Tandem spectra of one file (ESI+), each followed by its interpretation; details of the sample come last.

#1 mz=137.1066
52.9995/32
54.0411/14
55.0270/8
55.0531/24 [C4H7+ (C4H6N2 lost)]
55.9359/4
58.0663/9 [C3H8N+ (C5H5N lost)]
68.0485/16 [C4H6N+ (C4H7N lost)]
69.0704/37 [C5H9+ (C3H4N2 lost)]
70.0659/7 [C4H8N+ (C4H5N lost)]
78.0294/11
80.0490/4
81.0544/26
90.9531/5
91.0514/5
92.0505/77 [C6H6N+ (C2H7N lost)]
93.0584/5
94.0634/13 [C6H8N+ (C2H5N lost)]
96.0797/90 [C6H10N+ (C2H3N lost)]
96.9234/2
97.0831/6
120.0431/6
122.0847/14
135.0857/8
137.1064/100 [precursor]
Call: The ion is C8H13N2+. Estimated probability 1.00. RT 1.0 min.

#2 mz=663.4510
57.0720/4
59.0499/2
69.0551/3
87.0447/4
311.2978/1
327.0729/3
384.1744/2
421.2948/2
439.2063/9 [C26H32O4P+]
439.5001/2
440.2036/2
495.2649/35 [C30H40O4P+]
496.2679/7
551.3239/50
551.6088/1
552.3300/15
552.3538/11
553.3334/3
566.7019/2
607.3953/91 [C38H56O4P+ (C4H8 lost)]
608.3915/39
608.5381/2
608.7172/1
609.0159/1
609.0841/1
609.2122/2
609.2719/2
609.4075/11
610.3932/2
616.1533/1
650.7872/1
663.4534/100 [precursor]
Call: Neutral formula C42H63O4P ([M+H]+); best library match Tris(2,4-di-tert-butylphenyl)phosphate, SMILES CC(C)(C)c1ccc(OP(=O)(Oc2ccc(C(C)(C)C)cc2C(C)(C)C)Oc2ccc(C(C)(C)C)cc2C(C)(C)C)c(C(C)(C)C)c1. Belongs to Organic acids and derivatives > Organic phosphoric acids and derivatives. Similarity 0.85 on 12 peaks. RT 3.8 min.

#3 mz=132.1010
58.0663/15 [C3H8N+ (C3H6O2 lost)]
59.0719/12
60.0821/9 [C3H10N+ (C3H4O2 lost)]
64.9258/4
73.0271/100 [C3H5O2+ (C3H9N lost)]
75.0258/7
77.0375/10
79.0526/6 [C6H7+ (2 H2O + NH3 lost)]
86.0946/4
105.0646/7
119.0875/6
119.9040/1
132.0999/16 [precursor]
Call: The ion is C6H14NO2+. Estimated probability 1.00. RT 3.5 min.
Possible structures (probability): (2-hydroxy-3-oxopropyl)-trimethylazanium, C[N+](C)(C)CC(O)C=O as [M]+ 0.09; acetyloxymethyl(trimethyl)azanium, CC(=O)OC[N+](C)(C)C as [M]+ 0.07; 2-formyloxyethyl(trimethyl)azanium, C[N+](C)(C)CCOC=O as [M]+ 0.04; Beta-alanine betaine, C[N+](C)(C)CCC(=O)[O-] as [M]+ 0.04; none of these 0.76

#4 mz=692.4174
340.1097/1
340.1883/2
376.2242/2
416.2424/2
418.2201/2
423.2185/2
427.2068/2
427.2334/1
434.2651/2
462.2583/3
480.2656/23
481.2630/8
510.2511/2
517.2950/2
528.1497/1
533.3281/5
534.3266/2
535.3004/2
549.3134/2
561.3201/2
562.3372/1
563.3438/2
578.3430/2
579.3386/51
580.3387/25
581.3360/4
593.3517/2
630.3760/2
631.3792/2
648.3927/4
649.3981/2
650.3912/2
659.4225/1
674.4038/7 [C33H57N5NaO8+ (H2O lost)]
675.4016/2
692.4244/100 [precursor]
Call: C33H59N5NaO9+; most likely C33H59N5O9 as [M+Na]+. No structure assigned. Likely class: Peptidomimetics. Estimated probability 0.96. RT 2.4 min.
Possible structures for C33H59N5O9 [M+Na]+ (probability): Stephensiolide I, CCCCCCCCCCCC(=O)NC1C(=O)NC(CO)C(=O)NC(CO)C(=O)NC(C(C)C)C(=O)NC(C(C)CC)C(=O)OC1C 0.41; none of these 0.59

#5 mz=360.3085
55.0520/8
57.0696/95 [C4H9+]
58.0648/8 [C3H8N+]
58.0735/9
69.0298/3
69.0694/13 [C5H9+]
70.0643/100 [C4H8N+]
71.0850/40 [C5H11+]
84.0810/9 [C5H10N+]
87.0448/43 [C4H7O2+]
88.0748/83 [C4H10NO+]
89.0792/9
90.0798/6
91.0508/7
102.0904/56 [C5H12NO+]
106.0710/2
111.0402/2
114.0931/9
119.0842/5 [C9H11+]
121.1035/4
126.0209/3
126.0897/12 [C7H12NO+]
127.0771/4
132.1049/9
135.0808/4
148.1169/6
151.0503/8
175.9570/4
176.9478/8
212.2348/6 [C14H30N+]
229.0681/8
256.2607/60 [C16H34NO+]
257.2631/5
277.1937/4
342.2966/5 [C20H40NO3+ (H2O lost)]
344.3032/4
Call: Formula only (level 4): ion C20H42NO4+; adduct uncertain. RT 2.2 min.

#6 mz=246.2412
57.0701/12 [C4H9+]
58.0740/1
70.0441/1
70.0654/24
71.0844/5 [C5H11+]
81.0693/1
85.1037/3
88.0764/38
89.0727/3
102.0899/4
103.0930/3
106.0872/18
184.2062/1
202.2118/5
228.2316/18 [C14H30NO+ (H2O lost)]
229.2310/5
230.2318/3
246.2438/100 [precursor]
Call: The ion is C14H32NO2+. Estimated probability 1.00. RT 1.7 min.

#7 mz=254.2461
57.0693/4 [C4H9+]
58.0671/9
70.0663/10 [C4H8N+]
71.0839/4 [C5H11+]
72.0785/1
86.0606/28 [C4H8NO+]
86.0934/3
88.0664/3
96.0798/2
98.1008/3
100.0762/60 [C5H10NO+]
101.0792/11
125.0182/2
140.0699/3
163.1098/1
197.0206/2
209.1152/2
225.1858/1
238.1206/2
254.2470/100 [precursor]
Call: The ion is C16H32NO+. Estimated probability 0.99. RT 2.0 min.

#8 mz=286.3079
57.0700/12 [C4H9+]
58.0706/4
62.0604/7 [C2H8NO+]
69.0694/2
83.0844/4
87.0427/1
97.1010/2
121.0617/2
123.1160/4
175.1916/4
197.1311/4
204.8246/1
212.2418/5
213.2303/2
217.1585/2
229.2300/1
230.2471/100 [C14H32NO+ (C4H8 lost)]
231.2469/4
231.2600/3
253.2724/1
269.0962/2
286.3090/72 [precursor]
Call: C18H40NO+; most likely C18H39NO as [M+H]+. No structure assigned. Estimated probability 0.91. RT 2.3 min.

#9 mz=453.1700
69.0699/15 [C5H9+]
86.0763/7
109.0265/4
122.9865/8
132.0864/9
169.9767/5
174.1040/10
176.0954/2
194.1063/3
195.0646/100 [C10H11O4+]
196.0658/5
231.1755/6 [C16H23O+]
281.0981/92 [C12H18NaO6+]
281.7602/3
282.1003/23
283.1026/2
327.1639/3
367.1331/31 [C16H24NaO8+ (C4H6O2 lost)]
367.4464/2
368.1305/4
378.2821/5
403.1970/3
453.1708/9 [precursor]
Call: C20H30NaO10+; most likely C20H30O10 as [M+Na]+. No structure assigned. Likely class: Carboxylic acids and derivatives. Estimated probability 0.96. RT 2.2 min.
Possible structures for C20H30O10 [M+Na]+ (probability): CC1CC(=O)OC(C)CC(=O)OC(C)CC(=O)OC(C)CC(=O)OC(C)CC(=O)O1 0.51; CCC1OC(=O)C(CC)OC(=O)C(CC)OC(=O)C(CC)OC(=O)C(CC)OC1=O 0.04; none of these 0.45

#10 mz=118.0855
51.0212/3
55.9551/2
56.0492/3
58.0652/100 [C3H8N+ (C2H4O2 lost)]
59.0731/97
60.0746/1
62.9303/4
67.0286/24
76.9362/1
77.0397/31
78.0412/3
79.0520/2
80.0486/2
90.0390/5
90.9018/4
91.0541/21
92.0596/5
92.8996/2
93.0718/8
94.0395/7
94.0803/3
100.9333/2
102.0471/8
102.0935/6
102.9545/2
103.0542/46
104.0576/4
105.0562/1
106.0619/5
115.0486/4
118.0857/30 [precursor]
Call: The ion is C5H12NO2+. Likely class: Carboxylic acids and derivatives. Estimated probability 0.98. RT 1.3 min.

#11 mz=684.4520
86.0956/3 [C5H12N+]
99.0544/4 [C4H7N2O+]
201.1195/6
222.0904/3 [C15H12NO+]
222.2314/2
242.1453/2 [C6H20N5O5+]
245.1777/3
288.1577/3 [C17H22NO3+]
314.2202/4
326.2541/2 [C16H32N5O2+]
332.2124/11 [C22H26N3+]
332.2322/7 [C19H30N3O2+]
335.2263/4 [C14H31N4O5+]
353.2373/2 [C14H33N4O6+]
354.2427/3 [C23H32NO2+]
383.2165/2 [C19H31N2O6+]
404.2625/3
419.2472/31 [C18H35N4O7+]
420.2565/13
422.2680/2
423.2698/2
440.2719/6
457.2670/2 [C21H37N4O7+]
525.3432/2
535.3455/5 [C28H47N4O6+]
536.3518/2
553.3611/9
554.3679/6
571.3658/6 [C28H51N4O8+]
631.4059/3 [C34H55N4O7+ (2 H2O + NH3 lost)]
638.4368/3
648.4385/3
666.4464/19 [C34H60N5O8+ (H2O lost)]
667.4453/4
676.4576/4
684.4558/100 [precursor]
Call: C34H62N5O9+; most likely C34H61N5O9 as [M+H]+. No structure assigned. Estimated probability 0.92. RT 2.5 min.

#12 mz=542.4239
85.1003/4 [C6H13+]
89.0590/5 [C4H9O2+]
99.1191/1
111.1184/1
133.0874/26
177.1119/13 [C8H17O4+]
177.1415/1
219.1201/1 [C10H19O5+]
221.1407/1
239.1541/1
243.2318/2 [C15H31O2+]
287.2483/2
289.2628/3
309.1763/1
371.2300/2 [C16H35O9+]
391.2465/2
393.3197/2 [C21H45O6+]
523.2259/2
525.3976/24 [C27H57O9+ (NH3 lost)]
525.6096/2
526.3934/13 [C26H56NO9+ (CH4 lost)]
527.4261/1
539.1559/1
542.4211/100 [precursor]
Call: The ion is C27H60NO9+. Estimated probability 0.96. RT 2.5 min.

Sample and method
Organism or sample type: Antarctic bacteria
Acquired on: Agilent QTOF
Preparation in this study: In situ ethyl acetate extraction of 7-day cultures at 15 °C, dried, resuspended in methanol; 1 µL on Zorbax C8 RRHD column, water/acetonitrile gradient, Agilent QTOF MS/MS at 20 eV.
Sample: medium: SCA; treatment: sodium nitroprusside (SNP)
Study: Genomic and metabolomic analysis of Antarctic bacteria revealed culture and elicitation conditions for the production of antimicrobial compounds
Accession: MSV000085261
